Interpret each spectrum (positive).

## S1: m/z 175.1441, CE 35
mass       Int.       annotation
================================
72.0811    10000      C4H10N+
98.0969    3135       C6H12N+
158.1181   1595       C8H16NO2+
Annotation: Likely formula C8H18N2O2 ([M+H]+, ion C8H19N2O2+). tR 339 s.
Chance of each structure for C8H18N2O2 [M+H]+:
  CC(CC(=O)O)NCCCCN (15%)
  methyl 2-(4-aminobutylamino)propanoate, COC(=O)C(C)NCCCCN (3%)
  other (82%)

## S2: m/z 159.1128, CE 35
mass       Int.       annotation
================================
55.0546    2074       C4H7+
72.0812    10000      C4H10N+
73.0652    2158       C4H9O+
100.0398   1149       C4H6NO2+
142.0868   5298       C7H12NO2+
159.1134   1711       C7H15N2O2+ precursor
Annotation: Likely formula C7H14N2O2 ([M+H]+, ion C7H15N2O2+). tR 339 s.

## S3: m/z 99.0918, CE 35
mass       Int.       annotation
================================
55.0544    302        C4H7+
57.0449    528        C2H5N2+
62.9982    196
65.0861    191
78.9489    192
92.0131    219
99.0921    10000      C5H11N2+ precursor
Annotation: Composition C5H11N2+; not identified further. tR 340 s.

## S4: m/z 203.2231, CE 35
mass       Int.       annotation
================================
58.0654    1384       C3H8N+
72.0811    582        C4H10N+
84.0812    5005       C5H10N+
112.1125   10000
129.1391   6182       C7H17N2+ from *CCCCNCCCN
203.2236   656        C10H27N4+ precursor
Annotation: Putatively Spermine (C10H26N4, [M+H]+): NCCCNCCCCNCCCN. Belongs to Organic nitrogen compounds > Organonitrogen compounds. tR 344 s.

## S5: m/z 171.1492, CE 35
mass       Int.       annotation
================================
55.0545    2925       C4H7+
67.9520    1272
72.0447    10000      C3H6NO+
77.9432    1187
89.0712    4463       C3H9N2O+
90.9494    1126
112.8960   2391
153.1025   1588
171.1497   5972       C9H19N2O+ precursor
Annotation: Likely formula C9H18N2O ([M+H]+, ion C9H19N2O+). tR 345 s.
Chance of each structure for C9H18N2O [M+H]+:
  3-Cyclohexyl-1,1-dimethylurea, CN(C)C(=O)NC1CCCCC1 (19%)
  other (81%)

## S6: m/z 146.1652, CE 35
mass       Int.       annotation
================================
54.9578    821
57.0228    693
58.0654    1180       C3H8N+
63.0920    771
63.0946    800
63.9432    734
72.0812    10000      C4H10N+ from *CCCCN
84.0811    1046
112.1125   2236
129.1391   1208       C7H17N2+
136.1313   711
Annotation: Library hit: spermidine; C7H19N3; [M+H]+; NCCCCNCCCN. (Organic nitrogen compounds > Organonitrogen compounds). tR 349 s.

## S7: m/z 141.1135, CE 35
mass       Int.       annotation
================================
58.0653    2351       C3H8N+
58.9430    684
71.0607    972        C3H7N2+
85.0765    5874       C4H9N2+
98.0718    2849       C4H8N3+
111.9693   558
112.0874   5552       C5H10N3+
125.0425   576
141.1140   10000      C6H13N4+ precursor
Annotation: [M+H]+, C6H12N4, C1N2CN3CN1CN(C2)C3, Methenamine [level 2] Stereochemistry is not determined. Class: Organoheterocyclic compounds / Triazinanes. tR 352 s.

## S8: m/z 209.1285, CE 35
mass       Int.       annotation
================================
63.9173    1122
92.0903    1063
97.0073    1086
102.8564   1296
150.1153   3469       C9H14N2+•
163.1232   1802       C10H15N2+
209.1292   10000      C11H17N2O2+ precursor
Annotation: Composition C11H17N2O2+; not identified further. tR 354 s.

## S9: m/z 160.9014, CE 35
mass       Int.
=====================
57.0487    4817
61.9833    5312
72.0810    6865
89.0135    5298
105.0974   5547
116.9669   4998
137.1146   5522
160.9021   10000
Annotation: No annotation. tR 354 s.

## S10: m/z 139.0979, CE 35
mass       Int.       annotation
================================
54.0340    1277       C3H4N+
57.9335    473
69.0338    2634
69.0981    463
81.0452    10000      C4H5N2+
121.0399   1366
122.0716   2485       C6H8N3+
139.0982   3374       C6H11N4+ precursor
Annotation: Composition C6H11N4+; not identified further. Likely class: Diazines. tR 360 s.

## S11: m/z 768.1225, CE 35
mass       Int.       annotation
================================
88.0220    849        C3H6NS+
132.0483   653        C5H10NOS+ from *CCC(=O)NCCS
136.0623   2328       C5H6N5+ protonated adenine
159.0592   1245       C6H11N2OS+
184.0975   539
243.1173   656
261.1276   10000
428.0381   2158
Annotation: Putatively Coenzyme a (C21H36N7O16P3S, [M+H]+): O=P(O)(OCC1OC(n2cnc3c(N)ncnc32)C(O)C1OP(=O)(O)O)OP(=O)(O)OCC(C)(C)C(O)C(=O)NCCC(=O)NCCS No standard was run, so an isomer is possible. (Nucleosides, nucleotides, and analogues / Purine nucleotides). tR 361 s.

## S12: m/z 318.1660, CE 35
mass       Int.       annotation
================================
69.0137    963
71.0695    1026
72.0812    10000      C4H10N+
86.0966    2092       C5H12N+
90.1085    1065
107.9255   1120
109.9508   1057
112.8962   1863
130.0502   1254       C5H8NO3+
143.1184   9624       C7H15N2O+
146.0806   1198
148.0608   3870       C5H10NO4+
168.0768   1267       C7H10N3O2+
171.1131   3186       C8H15N2O2+
Annotation: Likely formula C13H23N3O6 ([M+H]+, ion C13H24N3O6+). Likely class: Polypeptides. tR 361 s.
Chance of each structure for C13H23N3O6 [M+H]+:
  Ala-Val-Glu, CC(N)C(=O)NC(C(=O)NC(CCC(=O)O)C(=O)O)C(C)C (47%)
  other (53%)

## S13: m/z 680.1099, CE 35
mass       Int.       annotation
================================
126.0555   1366       C6H8NO2+
138.0555   10000      C7H8NO2+
144.0661   1851       C6H10NO3+
168.0661   2683       C8H10NO3+
186.0768   3308       C8H12NO4+
276.1087   6963       C11H18NO7+
Annotation: Likely formula C20H31N3O19P2 ([M+H]+, ion C20H32N3O19P2+). Likely class: Pyrimidine nucleotides. tR 362 s.
Chance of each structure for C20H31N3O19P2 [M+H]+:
  UDP-N-acetylmuramic acid, CC(=O)NC1C(OP(=O)(O)OP(=O)(O)OCC2OC(n3ccc(=O)[nH]c3=O)C(O)C2O)OC(CO)C(O)C1OC(C)C(=O)O (46%)
  CC(=O)NC1C(OP(=O)(O)OP(=O)(O)OCC2OC(n3ccc(=O)[nH]c3=O)C(O)C2O)OC(CO)C(O)C1OC(=O)CCO (7%)
  other (47%)

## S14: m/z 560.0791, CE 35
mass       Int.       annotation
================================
97.0289    764        C5H5O2+
136.0624   10000      C5H6N5+
348.0716   3740
428.0384   916        C10H16N5O10P2+
Annotation: [M+H]+ of C15H23N5O14P2: Adenosine 5'-diphosphoribose, Nc1ncnc2c1ncn2C1OC(COP(=O)(O)OP(=O)(O)OCC(O)C(O)C(O)C=O)C(O)C1O, or an isomer much like it. Likely class: Purine nucleotides. tR 363 s.
Chance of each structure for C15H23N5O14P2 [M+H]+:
  Adenosine 5'-diphosphoribose, Nc1ncnc2c1ncn2C1OC(COP(=O)(O)OP(=O)(O)OCC2OC(O)C(O)C2O)C(O)C1O (13%)
  other (87%)

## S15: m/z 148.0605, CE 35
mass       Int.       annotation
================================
84.0449    10000      C4H6NO+
102.0556   1716       C4H8NO2+
130.0506   1340       C5H8NO3+
Annotation: C5H9NO4, seen as [M+H]+; assigned to glutamic acid, NC(CCC(=O)O)C(=O)O. Likely class: Carboxylic acids and derivatives. tR 364 s.
Chance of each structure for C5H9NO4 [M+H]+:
  glutamic acid, NC(CCC(=O)O)C(=O)O (94%)
  other (6%)

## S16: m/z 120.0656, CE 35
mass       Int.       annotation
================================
56.0498    8857       C3H6N+
57.0338    657        C3H5O+
74.0604    10000      C3H8NO+
102.0554   1981       C4H8NO2+
120.0660   616        C4H10NO3+ precursor
Annotation: Composition C4H10NO3+; not identified further. Likely class: Carboxylic acids and derivatives. tR 368 s.

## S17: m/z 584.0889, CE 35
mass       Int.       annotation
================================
97.0289    10000      C5H5O2+
274.9725   630        C5H9O9P2+
307.0326   413
405.0106   3323       C9H15N2O12P2+
Annotation: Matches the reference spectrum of Uridine diphosphate glucose. Formula C15H24N2O17P2, ion [M+NH4]+, structure O=c1nc(O)ccn1C1OC(COP(=O)(O)OP(=O)(O)OC2OC(CO)C(O)C(O)C2O)C(O)C1O. No standard was run, so an isomer is possible. Belongs to Pyrimidine nucleotides. tR 370 s.

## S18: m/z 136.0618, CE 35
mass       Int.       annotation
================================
50.9037    104
55.0292    117        C2H3N2+
56.0232    101
67.0294    260        C3H3N2+
70.0022    105
92.0246    396        C4H2N3+
94.0402    367        C4H4N3+
105.9803   104
109.0510   109        C4H5N4+
112.1064   112
119.0357   2379       C5H3N4+
136.0623   10000      C5H6N5+ precursor
Annotation: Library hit: Adenine; C5H5N5; [M+H]+; Nc1ncnc2[nH]cnc12. Compound class: Organoheterocyclic compounds / Imidazopyrimidines. tR 372 s.

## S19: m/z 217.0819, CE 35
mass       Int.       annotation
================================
56.0497    1047       C3H6N+
60.0448    4299       C2H6NO+
70.0655    10000      C4H8N+
72.0811    1126       C4H10N+
84.0448    7363       C4H6NO+
106.0503   7217       C3H8NO3+
112.0760   963        C6H10NO+
115.0871   1072       C5H11N2O+
116.0709   2097       C5H10NO2+
157.0976   1261
158.0816   4277       C7H12NO3+
158.0927   1332
175.1193   1243
200.1034   1272
Annotation: Best ion formula, uncertain: C8H13N2O5+. Likely class: Carboxylic acids and derivatives. tR 373 s.

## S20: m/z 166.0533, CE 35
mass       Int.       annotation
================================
56.0498    4299       C3H6N+
74.0240    10000      C2H4NO2+
75.0267    2061
102.0554   1436       C4H8NO2+ from *CCC(N)C(=O)O
120.0812   892
149.0271   1053       C5H9O3S+
166.0540   667        C5H12NO3S+ precursor
Annotation: Methionine sulfoxide, C5H11NO3S, [M+H]+, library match (level 2). SMILES CS(=O)CCC(N)C(=O)O Regioisomers cannot be ruled out by MS2. Class: Organic acids and derivatives > Carboxylic acids and derivatives. tR 375 s.

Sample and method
Species: Vibrio cholerae
Mass spectrometer: Thermo Fusion Orbitrap
Run details: method: hilic pos; material: bacterial cells; strain: N16961 background
Dataset: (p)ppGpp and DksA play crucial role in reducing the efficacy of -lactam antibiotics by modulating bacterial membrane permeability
